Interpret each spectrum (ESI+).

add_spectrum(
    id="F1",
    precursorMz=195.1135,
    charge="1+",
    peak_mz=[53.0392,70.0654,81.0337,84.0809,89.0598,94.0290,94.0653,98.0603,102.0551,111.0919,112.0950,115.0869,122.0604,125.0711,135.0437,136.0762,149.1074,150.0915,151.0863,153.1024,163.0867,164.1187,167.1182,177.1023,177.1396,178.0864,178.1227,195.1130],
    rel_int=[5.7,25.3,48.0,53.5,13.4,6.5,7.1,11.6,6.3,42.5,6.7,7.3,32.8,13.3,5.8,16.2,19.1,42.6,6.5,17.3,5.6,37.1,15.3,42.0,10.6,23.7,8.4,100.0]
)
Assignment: Best ion formula, uncertain: C10H15N2O2+. (p = 0.67). tR 118 s.
Annotated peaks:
53.0392 C4H5+ (loss of C6H10N2O2)
70.0654 C4H8N+ (loss of C6H7NO2)
81.0337 C5H5O+ (loss of C5H10N2O)
84.0809 C5H10N+ (loss of C5H5NO2)
94.0290 C5H4NO+ (loss of C5H11NO)
94.0653 C6H8N+ (loss of C4H7NO2)
98.0603 C5H8NO+ (loss of C5H7NO)
102.0551 C4H8NO2+ (loss of C6H7N)
111.0919 C6H11N2+ (loss of C4H4O2)
115.0869 C5H11N2O+ (loss of C5H4O)
122.0604 C7H8NO+ (loss of C3H7NO)
125.0711 C6H9N2O+ (loss of C4H6O)
135.0437 C8H7O2+ (loss of C2H8N2)
136.0762 C8H10NO+ (loss of C2H5NO)
149.1074 C9H13N2+ (loss of CH2O2)
150.0915 C9H12NO+ (loss of CH3NO)
151.0863 C8H11N2O+ (loss of C2H4O)
153.1024 C8H13N2O+ (loss of C2H2O)
163.0867 C9H11N2O+ (loss of CH4O)
167.1182 C9H15N2O+ (loss of CO)
177.1023 C10H13N2O+ (loss of H2O)
178.0864 C10H12NO2+ (loss of NH3)
195.1130 precursor

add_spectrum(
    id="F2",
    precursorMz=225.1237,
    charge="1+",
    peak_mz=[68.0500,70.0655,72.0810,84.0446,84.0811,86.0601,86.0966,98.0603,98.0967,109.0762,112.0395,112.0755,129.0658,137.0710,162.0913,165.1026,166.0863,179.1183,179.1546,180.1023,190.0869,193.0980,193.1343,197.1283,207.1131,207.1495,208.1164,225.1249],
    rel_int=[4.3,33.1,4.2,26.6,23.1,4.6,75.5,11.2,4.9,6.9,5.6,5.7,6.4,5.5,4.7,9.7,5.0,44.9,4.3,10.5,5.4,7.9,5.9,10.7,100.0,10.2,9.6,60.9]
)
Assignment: Likely formula C11H16N2O3 ([M+H]+, ion C11H17N2O3+). (p = 0.71). tR 114 s.
Annotated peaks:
68.0500 C4H6N+ (loss of C7H11NO3)
70.0655 C4H8N+ (loss of C7H9NO3)
72.0810 C4H10N+ (loss of C7H7NO3)
84.0446 C4H6NO+ (loss of C7H11NO2)
84.0811 C5H10N+ (loss of C6H7NO3)
86.0601 C4H8NO+ (loss of C7H9NO2)
86.0966 C5H12N+ (loss of C6H5NO3)
98.0603 C5H8NO+ (loss of C6H9NO2)
98.0967 C6H12N+ (loss of C5H5NO3)
109.0762 C6H9N2+ (loss of C5H8O3)
112.0395 C5H6NO2+ (loss of C6H11NO)
112.0755 C6H10NO+ (loss of C5H7NO2)
129.0658 C5H9N2O2+ (loss of C6H8O)
137.0710 C7H9N2O+ (loss of C4H8O2)
162.0913 C10H12NO+ (loss of CH5NO2)
165.1026 C9H13N2O+ (loss of C2H4O2)
166.0863 C9H12NO2+ (loss of C2H5NO)
179.1183 C10H15N2O+ (loss of CH2O2)
180.1023 C10H14NO2+ (loss of CH3NO)
190.0869 C11H12NO2+ (loss of H2O + NH3)
193.0980 C10H13N2O2+ (loss of CH4O)
197.1283 C10H17N2O2+ (loss of CO)
207.1131 C11H15N2O2+ (loss of H2O)
225.1249 precursor

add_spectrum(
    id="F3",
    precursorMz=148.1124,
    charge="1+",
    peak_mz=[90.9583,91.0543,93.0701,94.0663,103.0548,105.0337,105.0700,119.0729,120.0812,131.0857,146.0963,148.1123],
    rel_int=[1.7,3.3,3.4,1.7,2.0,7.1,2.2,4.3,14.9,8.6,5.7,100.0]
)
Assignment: The ion is C10H14N+. (p = 1.00). tR 117 s.
Annotated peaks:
91.0543 C7H7+ (loss of C3H7N)
93.0701 C7H9+ (loss of C3H5N)
94.0663 C6H8N+ (loss of C4H6)
103.0548 C8H7+ (loss of C2H7N)
105.0700 C8H9+ (loss of C2H5N)
119.0729 C8H9N+•
120.0812 C8H10N+ (loss of C2H4)
131.0857 C10H11+ (loss of NH3)
148.1123 precursor

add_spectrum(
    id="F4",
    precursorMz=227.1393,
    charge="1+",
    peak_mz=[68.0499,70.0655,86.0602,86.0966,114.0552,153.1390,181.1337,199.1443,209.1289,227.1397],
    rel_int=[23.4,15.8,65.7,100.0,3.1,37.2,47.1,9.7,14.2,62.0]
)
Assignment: Likely formula C11H18N2O3 ([M+H]+, ion C11H19N2O3+). (p = 0.97). tR 122 s.
Annotated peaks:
68.0499 C4H6N+ (loss of C7H13NO3)
70.0655 C4H8N+ (loss of C7H11NO3)
86.0602 C4H8NO+ (loss of C7H11NO2)
86.0966 C5H12N+ (loss of C6H7NO3)
153.1390 C9H17N2+ (loss of C2H2O3)
181.1337 C10H17N2O+ (loss of CH2O2)
199.1443 C10H19N2O2+ (loss of CO)
209.1289 C11H17N2O2+ (loss of H2O)
227.1397 precursor
Possible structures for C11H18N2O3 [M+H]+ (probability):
27% CC(C)CC1NC(=O)C2C(O)CCN2C1=O
12% cyclo(L-Leu-L-4-Hyp), CC(C)CC1NC(=O)C2CC(O)CN2C1=O
9% cyclo(2-Hydroxy-Pro-Leu), CC(C)CC1NC(=O)C2(O)CCCN2C1=O
6% CCC(C)C1NC(=O)C2C(O)CCN2C1=O
6% CC(C)CC1N=C(O)C2CCC(O)N2C1=O
40% something else

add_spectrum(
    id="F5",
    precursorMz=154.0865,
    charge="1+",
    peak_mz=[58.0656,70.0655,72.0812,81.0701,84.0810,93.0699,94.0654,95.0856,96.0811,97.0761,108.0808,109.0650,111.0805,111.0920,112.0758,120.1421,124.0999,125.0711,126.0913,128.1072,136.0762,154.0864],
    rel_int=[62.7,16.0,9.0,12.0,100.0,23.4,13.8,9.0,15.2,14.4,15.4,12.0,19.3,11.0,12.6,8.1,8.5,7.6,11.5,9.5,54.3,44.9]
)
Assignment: The ion is C8H12NO2+. (p = 1.00). tR 115 s.
Annotated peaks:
58.0656 C3H8N+ (loss of C5H4O2)
70.0655 C4H8N+ (loss of C4H4O2)
72.0812 C4H10N+ (loss of C4H2O2)
81.0701 C6H9+ (loss of C2H3NO2)
84.0810 C5H10N+ (loss of C3H2O2)
93.0699 C7H9+ (loss of CH3NO2)
94.0654 C6H8N+ (loss of C2H4O2)
95.0856 C7H11+ (loss of CHNO2)
96.0811 C6H10N+ (loss of C2H2O2)
108.0808 C7H10N+ (loss of CH2O2)
109.0650 C7H9O+ (loss of CH3NO)
111.0805 C7H11O+ (loss of HNCO)
112.0758 C6H10NO+ (loss of C2H2O)
126.0913 C7H12NO+ (loss of CO)
136.0762 C8H10NO+ (loss of H2O)
154.0864 precursor

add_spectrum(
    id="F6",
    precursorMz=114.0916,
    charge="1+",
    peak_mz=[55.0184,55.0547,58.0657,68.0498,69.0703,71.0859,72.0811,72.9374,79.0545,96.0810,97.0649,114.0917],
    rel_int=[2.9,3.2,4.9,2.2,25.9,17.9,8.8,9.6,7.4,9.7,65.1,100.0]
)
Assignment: The ion is C6H12NO+. (p = 1.00). tR 124 s.
Annotated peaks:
55.0184 C3H3O+ (loss of C3H9N)
55.0547 C4H7+ (loss of C2H5NO)
58.0657 C3H8N+ (loss of C3H4O)
69.0703 C5H9+ (loss of CH3NO)
71.0859 C5H11+ (loss of HNCO)
72.0811 C4H10N+ (loss of C2H2O)
79.0545 C6H7+ (loss of H2O + NH3)
96.0810 C6H10N+ (loss of H2O)
97.0649 C6H9O+ (loss of NH3)
114.0917 precursor

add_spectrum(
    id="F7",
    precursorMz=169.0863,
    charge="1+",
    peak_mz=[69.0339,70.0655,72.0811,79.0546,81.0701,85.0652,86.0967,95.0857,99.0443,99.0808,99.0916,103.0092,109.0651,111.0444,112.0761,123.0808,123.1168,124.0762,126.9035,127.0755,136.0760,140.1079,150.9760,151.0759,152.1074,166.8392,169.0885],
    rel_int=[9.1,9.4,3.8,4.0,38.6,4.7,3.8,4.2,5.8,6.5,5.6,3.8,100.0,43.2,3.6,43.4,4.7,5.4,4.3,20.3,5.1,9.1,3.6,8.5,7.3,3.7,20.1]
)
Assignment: Likely formula C9H12O3 ([M+H]+, ion C9H13O3+). (p = 0.94). tR 123 s.
Annotated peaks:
69.0339 C4H5O+ (loss of C5H8O2)
79.0546 C6H7+ (loss of C3H6O3)
81.0701 C6H9+ (loss of C3H4O3)
85.0652 C5H9O+ (loss of C4H4O2)
95.0857 C7H11+ (loss of C2H2O3)
99.0443 C5H7O2+ (loss of C4H6O)
99.0808 C6H11O+ (loss of C3H2O2)
109.0651 C7H9O+ (loss of C2H4O2)
111.0444 C6H7O2+ (loss of C3H6O)
123.0808 C8H11O+ (loss of CH2O2)
127.0755 C7H11O2+ (loss of C2H2O)
151.0759 C9H11O2+ (loss of H2O)
Possible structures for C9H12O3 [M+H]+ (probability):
40% 3-methyl-2-(3-oxobutyl)-2H-furan-5-one, CC(=O)CCC1OC(=O)C=C1C
10% 3,5-dimethyl-5-(2-oxopropyl)furan-2-one, CC(=O)CC1(C)C=C(C)C(=O)O1
5% CC(=O)CCC1=C(C)COC1=O (in silico)
45% something else

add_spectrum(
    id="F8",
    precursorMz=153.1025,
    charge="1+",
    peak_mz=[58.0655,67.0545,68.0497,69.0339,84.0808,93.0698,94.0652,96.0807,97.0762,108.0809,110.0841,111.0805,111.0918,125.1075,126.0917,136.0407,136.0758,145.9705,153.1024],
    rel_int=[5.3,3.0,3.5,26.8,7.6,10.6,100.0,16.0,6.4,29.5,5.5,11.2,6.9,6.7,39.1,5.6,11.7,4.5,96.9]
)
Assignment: The ion is C8H13N2O+. (p = 1.00). tR 119 s.
Annotated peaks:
58.0655 C3H8N+ (loss of C5H5NO)
69.0339 C4H5O+ (loss of C4H8N2)
84.0808 C5H10N+ (loss of C3H3NO)
93.0698 C7H9+ (loss of CH4N2O)
94.0652 C6H8N+ (loss of C2H5NO)
96.0807 C6H10N+ (loss of C2H3NO)
97.0762 C5H9N2+ (loss of C3H4O)
108.0809 C7H10N+ (loss of CH3NO)
111.0805 C7H11O+ (loss of CH2N2)
111.0918 C6H11N2+ (loss of C2H2O)
125.1075 C7H13N2+ (loss of CO)
126.0917 C7H12NO+ (loss of HCN)
136.0758 C8H10NO+ (loss of NH3)
153.1024 precursor

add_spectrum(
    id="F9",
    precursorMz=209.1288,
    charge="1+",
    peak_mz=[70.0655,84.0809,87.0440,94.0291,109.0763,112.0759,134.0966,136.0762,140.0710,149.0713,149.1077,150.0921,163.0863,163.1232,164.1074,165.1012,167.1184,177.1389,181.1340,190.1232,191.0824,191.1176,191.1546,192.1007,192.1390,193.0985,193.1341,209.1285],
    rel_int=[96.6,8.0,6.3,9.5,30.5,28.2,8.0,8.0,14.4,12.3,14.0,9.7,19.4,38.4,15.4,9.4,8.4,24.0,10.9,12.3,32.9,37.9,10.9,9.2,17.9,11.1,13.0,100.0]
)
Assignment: The ion is C11H17N2O2+. (p = 0.97). tR 117 s.
Annotated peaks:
70.0655 C4H8N+ (loss of C7H9NO2)
84.0809 C5H10N+ (loss of C6H7NO2)
87.0440 C4H7O2+ (loss of C7H10N2)
94.0291 C5H4NO+ (loss of C6H13NO)
109.0763 C6H9N2+ (loss of C5H8O2)
112.0759 C6H10NO+ (loss of C5H7NO)
134.0966 C9H12N+ (loss of C2H5NO2)
136.0762 C8H10NO+ (loss of C3H7NO)
140.0710 C7H10NO2+ (loss of C4H7N)
149.0713 C8H9N2O+ (loss of C3H8O)
149.1077 C9H13N2+ (loss of C2H4O2)
150.0921 C9H12NO+ (loss of C2H5NO)
163.0863 C9H11N2O+ (loss of C2H6O)
163.1232 C10H15N2+ (loss of CH2O2)
164.1074 C10H14NO+ (loss of CH3NO)
167.1184 C9H15N2O+ (loss of C2H2O)
181.1340 C10H17N2O+ (loss of CO)
191.1176 C11H15N2O+ (loss of H2O)
193.0985 C10H13N2O2+ (loss of CH4)
209.1285 precursor

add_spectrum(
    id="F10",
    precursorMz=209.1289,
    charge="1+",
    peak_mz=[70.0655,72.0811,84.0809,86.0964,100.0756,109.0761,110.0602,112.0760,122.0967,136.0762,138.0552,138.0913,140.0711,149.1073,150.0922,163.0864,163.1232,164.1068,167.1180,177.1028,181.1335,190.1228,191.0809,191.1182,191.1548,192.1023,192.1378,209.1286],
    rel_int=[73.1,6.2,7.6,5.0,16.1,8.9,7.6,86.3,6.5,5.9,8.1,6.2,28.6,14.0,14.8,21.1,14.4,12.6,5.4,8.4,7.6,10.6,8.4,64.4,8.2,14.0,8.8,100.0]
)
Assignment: The ion is C11H17N2O2+. (p = 0.97). tR 124 s.
Annotated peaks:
70.0655 C4H8N+ (loss of C7H9NO2)
72.0811 C4H10N+ (loss of C7H7NO2)
84.0809 C5H10N+ (loss of C6H7NO2)
86.0964 C5H12N+ (loss of C6H5NO2)
100.0756 C5H10NO+ (loss of C6H7NO)
109.0761 C6H9N2+ (loss of C5H8O2)
110.0602 C6H8NO+ (loss of C5H9NO)
112.0760 C6H10NO+ (loss of C5H7NO)
122.0967 C8H12N+ (loss of C3H5NO2)
136.0762 C8H10NO+ (loss of C3H7NO)
138.0552 C7H8NO2+ (loss of C4H9N)
138.0913 C8H12NO+ (loss of C3H5NO)
140.0711 C7H10NO2+ (loss of C4H7N)
149.1073 C9H13N2+ (loss of C2H4O2)
150.0922 C9H12NO+ (loss of C2H5NO)
163.0864 C9H11N2O+ (loss of C2H6O)
163.1232 C10H15N2+ (loss of CH2O2)
164.1068 C10H14NO+ (loss of CH3NO)
167.1180 C9H15N2O+ (loss of C2H2O)
177.1028 C10H13N2O+ (loss of CH4O)
181.1335 C10H17N2O+ (loss of CO)
191.1182 C11H15N2O+ (loss of H2O)
192.1023 C11H14NO2+ (loss of NH3)
209.1286 precursor

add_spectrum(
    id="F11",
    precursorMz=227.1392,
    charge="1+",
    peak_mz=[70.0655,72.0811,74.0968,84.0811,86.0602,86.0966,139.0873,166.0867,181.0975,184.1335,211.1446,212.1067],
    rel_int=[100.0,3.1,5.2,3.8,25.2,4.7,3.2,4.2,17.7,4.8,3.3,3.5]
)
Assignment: Likely formula C11H18N2O3 ([M+H]+, ion C11H19N2O3+). (p = 0.90). tR 118 s.
Annotated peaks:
70.0655 C4H8N+ (loss of C7H11NO3)
74.0968 C4H12N+ (loss of C7H7NO3)
86.0602 C4H8NO+ (loss of C7H11NO2)
86.0966 C5H12N+ (loss of C6H7NO3)
166.0867 C9H12NO2+ (loss of C2H7NO)
181.0975 C9H13N2O2+ (loss of C2H6O)
184.1335 C10H18NO2+ (loss of HNCO)

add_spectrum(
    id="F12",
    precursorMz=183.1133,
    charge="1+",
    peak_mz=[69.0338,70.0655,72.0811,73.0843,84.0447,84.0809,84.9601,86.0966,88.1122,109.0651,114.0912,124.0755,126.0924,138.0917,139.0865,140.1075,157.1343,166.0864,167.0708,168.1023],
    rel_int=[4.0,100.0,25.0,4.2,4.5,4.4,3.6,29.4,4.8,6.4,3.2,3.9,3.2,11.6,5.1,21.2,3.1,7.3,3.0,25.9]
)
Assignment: The ion is C9H15N2O2+. (p = 0.91). tR 121 s.
Annotated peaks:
69.0338 C4H5O+ (loss of C5H10N2O)
70.0655 C4H8N+ (loss of C5H7NO2)
72.0811 C4H10N+ (loss of C5H5NO2)
84.0447 C4H6NO+ (loss of C5H9NO)
84.0809 C5H10N+ (loss of C4H5NO2)
86.0966 C5H12N+ (loss of C4H3NO2)
109.0651 C7H9O+ (loss of C2H6N2O)
138.0917 C8H12NO+ (loss of CH3NO)
139.0865 C7H11N2O+ (loss of C2H4O)
140.1075 C8H14NO+ (loss of HNCO)
166.0864 C9H12NO2+ (loss of NH3)

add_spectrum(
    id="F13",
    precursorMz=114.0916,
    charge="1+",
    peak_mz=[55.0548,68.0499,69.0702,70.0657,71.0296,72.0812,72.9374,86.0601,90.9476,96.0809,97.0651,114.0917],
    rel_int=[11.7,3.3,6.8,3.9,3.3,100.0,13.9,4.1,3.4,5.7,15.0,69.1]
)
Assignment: The ion is C6H12NO+. (p = 0.99). tR 117 s.
Annotated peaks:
55.0548 C4H7+ (loss of C2H5NO)
69.0702 C5H9+ (loss of CH3NO)
72.0812 C4H10N+ (loss of C2H2O)
86.0601 C4H8NO+ (loss of C2H4)
96.0809 C6H10N+ (loss of H2O)
97.0651 C6H9O+ (loss of NH3)
114.0917 precursor

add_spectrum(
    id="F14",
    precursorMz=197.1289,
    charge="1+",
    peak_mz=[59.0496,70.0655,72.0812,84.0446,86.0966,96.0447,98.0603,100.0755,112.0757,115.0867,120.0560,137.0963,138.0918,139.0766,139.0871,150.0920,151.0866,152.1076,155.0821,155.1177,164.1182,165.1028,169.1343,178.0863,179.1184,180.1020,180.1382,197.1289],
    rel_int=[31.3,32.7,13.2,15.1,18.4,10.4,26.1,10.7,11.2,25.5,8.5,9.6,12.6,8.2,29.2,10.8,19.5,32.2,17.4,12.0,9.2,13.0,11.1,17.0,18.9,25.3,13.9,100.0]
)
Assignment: Best ion formula, uncertain: C10H17N2O2+. (p = 0.75). tR 114 s.
Annotated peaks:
59.0496 C3H7O+ (loss of C7H10N2O)
70.0655 C4H8N+ (loss of C6H9NO2)
72.0812 C4H10N+ (loss of C6H7NO2)
84.0446 C4H6NO+ (loss of C6H11NO)
86.0966 C5H12N+ (loss of C5H5NO2)
96.0447 C5H6NO+ (loss of C5H11NO)
98.0603 C5H8NO+ (loss of C5H9NO)
100.0755 C5H10NO+ (loss of C5H7NO)
112.0757 C6H10NO+ (loss of C4H7NO)
115.0867 C5H11N2O+ (loss of C5H6O)
137.0963 C9H13O+ (loss of CH4N2O)
138.0918 C8H12NO+ (loss of C2H5NO)
139.0766 C8H11O2+ (loss of C2H6N2)
139.0871 C7H11N2O+ (loss of C3H6O)
150.0920 C9H12NO+ (loss of CH5NO)
151.0866 C8H11N2O+ (loss of C2H6O)
152.1076 C9H14NO+ (loss of CH3NO)
155.0821 C7H11N2O2+ (loss of C3H6)
155.1177 C8H15N2O+ (loss of C2H2O)
165.1028 C9H13N2O+ (loss of CH4O)
169.1343 C9H17N2O+ (loss of CO)
179.1184 C10H15N2O+ (loss of H2O)
180.1020 C10H14NO2+ (loss of NH3)
197.1289 precursor

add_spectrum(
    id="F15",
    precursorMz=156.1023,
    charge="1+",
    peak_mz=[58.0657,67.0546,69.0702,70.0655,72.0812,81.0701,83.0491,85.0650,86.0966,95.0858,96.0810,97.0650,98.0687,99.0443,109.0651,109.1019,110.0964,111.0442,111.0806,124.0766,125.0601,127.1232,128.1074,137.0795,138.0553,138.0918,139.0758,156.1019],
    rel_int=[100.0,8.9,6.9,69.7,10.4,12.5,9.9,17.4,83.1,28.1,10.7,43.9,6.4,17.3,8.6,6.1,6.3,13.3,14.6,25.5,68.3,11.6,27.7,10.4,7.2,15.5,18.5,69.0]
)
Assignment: The ion is C8H14NO2+. (p = 1.00). tR 120 s.
Annotated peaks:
58.0657 C3H8N+ (loss of C5H6O2)
67.0546 C5H7+ (loss of C3H7NO2)
69.0702 C5H9+ (loss of C3H5NO2)
70.0655 C4H8N+ (loss of C4H6O2)
72.0812 C4H10N+ (loss of C4H4O2)
81.0701 C6H9+ (loss of C2H5NO2)
83.0491 C5H7O+ (loss of C3H7NO)
85.0650 C5H9O+ (loss of C3H5NO)
86.0966 C5H12N+ (loss of C3H2O2)
95.0858 C7H11+ (loss of CH3NO2)
96.0810 C6H10N+ (loss of C2H4O2)
97.0650 C6H9O+ (loss of C2H5NO)
99.0443 C5H7O2+ (loss of C3H7N)
109.0651 C7H9O+ (loss of CH5NO)
110.0964 C7H12N+ (loss of CH2O2)
111.0442 C6H7O2+ (loss of C2H7N)
111.0806 C7H11O+ (loss of CH3NO)
124.0766 C7H10NO+ (loss of CH4O)
125.0601 C7H9O2+ (loss of CH5N)
128.1074 C7H14NO+ (loss of CO)
138.0918 C8H12NO+ (loss of H2O)
139.0758 C8H11O2+ (loss of NH3)
156.1019 precursor

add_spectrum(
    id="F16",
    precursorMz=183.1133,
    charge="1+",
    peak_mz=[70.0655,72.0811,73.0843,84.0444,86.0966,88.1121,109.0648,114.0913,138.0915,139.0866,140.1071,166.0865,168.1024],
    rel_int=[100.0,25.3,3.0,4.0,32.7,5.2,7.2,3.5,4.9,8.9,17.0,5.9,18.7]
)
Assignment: The ion is C9H15N2O2+. (p = 0.91). tR 121 s.
Annotated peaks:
70.0655 C4H8N+ (loss of C5H7NO2)
72.0811 C4H10N+ (loss of C5H5NO2)
84.0444 C4H6NO+ (loss of C5H9NO)
86.0966 C5H12N+ (loss of C4H3NO2)
109.0648 C7H9O+ (loss of C2H6N2O)
138.0915 C8H12NO+ (loss of CH3NO)
139.0866 C7H11N2O+ (loss of C2H4O)
140.1071 C8H14NO+ (loss of HNCO)
166.0865 C9H12NO2+ (loss of NH3)

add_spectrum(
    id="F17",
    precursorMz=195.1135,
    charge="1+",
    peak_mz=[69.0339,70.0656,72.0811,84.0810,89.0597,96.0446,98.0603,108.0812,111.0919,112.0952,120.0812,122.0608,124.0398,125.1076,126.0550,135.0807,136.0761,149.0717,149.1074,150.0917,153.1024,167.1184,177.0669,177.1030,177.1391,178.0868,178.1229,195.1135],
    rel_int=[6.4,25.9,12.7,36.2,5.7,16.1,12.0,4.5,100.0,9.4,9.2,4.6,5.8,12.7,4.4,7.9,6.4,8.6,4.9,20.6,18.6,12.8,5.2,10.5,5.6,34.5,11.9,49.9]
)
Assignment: Likely formula C10H14N2O2 ([M+H]+, ion C10H15N2O2+). (p = 0.89). tR 123 s.
Annotated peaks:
69.0339 C4H5O+ (loss of C6H10N2O)
70.0656 C4H8N+ (loss of C6H7NO2)
72.0811 C4H10N+ (loss of C6H5NO2)
84.0810 C5H10N+ (loss of C5H5NO2)
96.0446 C5H6NO+ (loss of C5H9NO)
98.0603 C5H8NO+ (loss of C5H7NO)
108.0812 C7H10N+ (loss of C3H5NO2)
111.0919 C6H11N2+ (loss of C4H4O2)
120.0812 C8H10N+ (loss of C2H5NO2)
122.0608 C7H8NO+ (loss of C3H7NO)
124.0398 C6H6NO2+ (loss of C4H9N)
125.1076 C7H13N2+ (loss of C3H2O2)
126.0550 C6H8NO2+ (loss of C4H7N)
135.0807 C9H11O+ (loss of CH4N2O)
136.0761 C8H10NO+ (loss of C2H5NO)
149.0717 C8H9N2O+ (loss of C2H6O)
149.1074 C9H13N2+ (loss of CH2O2)
150.0917 C9H12NO+ (loss of CH3NO)
153.1024 C8H13N2O+ (loss of C2H2O)
167.1184 C9H15N2O+ (loss of CO)
177.1030 C10H13N2O+ (loss of H2O)
178.0868 C10H12NO2+ (loss of NH3)
195.1135 precursor
Possible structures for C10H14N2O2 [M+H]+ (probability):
9% O=C1C2CCCN2C(=O)C2CCCN12
8% Laccarin, CC(O)=C1C(O)=NC2C1=NCCC2C
83% something else

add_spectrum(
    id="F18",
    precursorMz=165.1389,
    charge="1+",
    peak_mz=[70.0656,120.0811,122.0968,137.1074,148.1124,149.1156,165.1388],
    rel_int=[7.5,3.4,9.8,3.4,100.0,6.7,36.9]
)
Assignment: The ion is C10H17N2+. (p = 1.00). tR 118 s.
Annotated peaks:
70.0656 C4H8N+ (loss of C6H9N)
122.0968 C8H12N+ (loss of C2H5N)
148.1124 C10H14N+ (loss of NH3)
165.1388 precursor

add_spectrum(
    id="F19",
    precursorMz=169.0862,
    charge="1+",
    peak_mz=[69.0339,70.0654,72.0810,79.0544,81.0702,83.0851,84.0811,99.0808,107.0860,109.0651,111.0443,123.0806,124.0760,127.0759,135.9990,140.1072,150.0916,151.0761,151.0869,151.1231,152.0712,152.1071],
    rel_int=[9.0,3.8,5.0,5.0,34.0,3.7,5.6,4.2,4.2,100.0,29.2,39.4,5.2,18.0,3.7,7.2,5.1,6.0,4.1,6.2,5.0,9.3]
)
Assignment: The ion is C9H13O3+. Possibly formed in the source. (p = 1.00). tR 118 s.
Annotated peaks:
69.0339 C4H5O+ (loss of C5H8O2)
79.0544 C6H7+ (loss of C3H6O3)
81.0702 C6H9+ (loss of C3H4O3)
99.0808 C6H11O+ (loss of C3H2O2)
107.0860 C8H11+ (loss of CH2O3)
109.0651 C7H9O+ (loss of C2H4O2)
111.0443 C6H7O2+ (loss of C3H6O)
123.0806 C8H11O+ (loss of CH2O2)
127.0759 C7H11O2+ (loss of C2H2O)
151.0761 C9H11O2+ (loss of H2O)

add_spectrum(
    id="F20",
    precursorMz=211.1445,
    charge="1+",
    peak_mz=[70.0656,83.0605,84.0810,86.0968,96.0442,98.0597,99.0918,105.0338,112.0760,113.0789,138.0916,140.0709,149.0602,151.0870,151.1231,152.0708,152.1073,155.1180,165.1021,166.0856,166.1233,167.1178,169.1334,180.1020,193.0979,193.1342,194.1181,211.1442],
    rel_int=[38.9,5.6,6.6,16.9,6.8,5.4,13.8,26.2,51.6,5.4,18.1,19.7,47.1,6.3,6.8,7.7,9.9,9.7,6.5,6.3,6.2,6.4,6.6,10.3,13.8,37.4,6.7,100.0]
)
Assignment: Likely formula C11H18N2O2 ([M+H]+, ion C11H19N2O2+). (p = 0.85). tR 124 s.
Annotated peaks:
70.0656 C4H8N+ (loss of C7H11NO2)
83.0605 C4H7N2+ (loss of C7H12O2)
84.0810 C5H10N+ (loss of C6H9NO2)
86.0968 C5H12N+ (loss of C6H7NO2)
96.0442 C5H6NO+ (loss of C6H13NO)
98.0597 C5H8NO+ (loss of C6H11NO)
99.0918 C5H11N2+ (loss of C6H8O2)
105.0338 C7H5O+ (loss of C4H14N2O)
112.0760 C6H10NO+ (loss of C5H9NO)
138.0916 C8H12NO+ (loss of C3H7NO)
140.0709 C7H10NO2+ (loss of C4H9N)
151.0870 C8H11N2O+ (loss of C3H8O)
151.1231 C9H15N2+ (loss of C2H4O2)
152.0708 C8H10NO2+ (loss of C3H9N)
152.1073 C9H14NO+ (loss of C2H5NO)
155.1180 C8H15N2O+ (loss of C3H4O)
165.1021 C9H13N2O+ (loss of C2H6O)
166.1233 C10H16NO+ (loss of CH3NO)
167.1178 C9H15N2O+ (loss of C2H4O)
169.1334 C9H17N2O+ (loss of C2H2O)
180.1020 C10H14NO2+ (loss of CH5N)
193.1342 C11H17N2O+ (loss of H2O)
194.1181 C11H16NO2+ (loss of NH3)
211.1442 precursor

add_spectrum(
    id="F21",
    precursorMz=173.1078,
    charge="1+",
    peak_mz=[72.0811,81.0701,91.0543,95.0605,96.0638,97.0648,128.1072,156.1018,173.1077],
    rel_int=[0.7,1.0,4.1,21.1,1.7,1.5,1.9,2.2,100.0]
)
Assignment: The ion is C11H13N2+. (p = 0.99). tR 123 s.
Annotated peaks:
81.0701 C6H9+ (loss of C5H4N2)
91.0543 C7H7+ (loss of C4H6N2)
95.0605 C5H7N2+ (loss of C6H6)
173.1077 precursor

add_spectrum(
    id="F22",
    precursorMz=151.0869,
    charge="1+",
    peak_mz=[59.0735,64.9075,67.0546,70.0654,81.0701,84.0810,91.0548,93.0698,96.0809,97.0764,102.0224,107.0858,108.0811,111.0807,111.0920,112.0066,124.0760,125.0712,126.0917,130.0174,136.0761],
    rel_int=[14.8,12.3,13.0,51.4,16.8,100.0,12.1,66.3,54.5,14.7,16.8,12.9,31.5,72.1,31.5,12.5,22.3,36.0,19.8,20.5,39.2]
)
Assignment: The ion is C8H11N2O+. (p = 0.98). tR 114 s.
Annotated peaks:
67.0546 C5H7+ (loss of C3H4N2O)
70.0654 C4H8N+ (loss of C4H3NO)
81.0701 C6H9+ (loss of C2H2N2O)
84.0810 C5H10N+ (loss of C3HNO)
91.0548 C7H7+ (loss of CH4N2O)
93.0698 C7H9+ (loss of CH2N2O)
96.0809 C6H10N+ (loss of C2HNO)
97.0764 C5H9N2+ (loss of C3H2O)
108.0811 C7H10N+ (loss of HNCO)
111.0807 C7H11O+ (loss of CN2)
124.0760 C7H10NO+ (loss of HCN)
125.0712 C6H9N2O+ (loss of C2H2)

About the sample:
Organism: Homo sapiens
Instrument: Q Exactive
Preparation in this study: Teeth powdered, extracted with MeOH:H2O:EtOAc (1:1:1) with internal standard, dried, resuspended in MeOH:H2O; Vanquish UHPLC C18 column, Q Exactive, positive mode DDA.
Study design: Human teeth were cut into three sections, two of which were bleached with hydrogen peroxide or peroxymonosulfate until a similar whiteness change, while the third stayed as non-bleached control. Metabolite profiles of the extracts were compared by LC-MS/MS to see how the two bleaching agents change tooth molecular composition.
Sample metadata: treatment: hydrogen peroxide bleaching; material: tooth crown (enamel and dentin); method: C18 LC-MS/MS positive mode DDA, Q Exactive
Title: phase 3 300 human teeth samples
Tags: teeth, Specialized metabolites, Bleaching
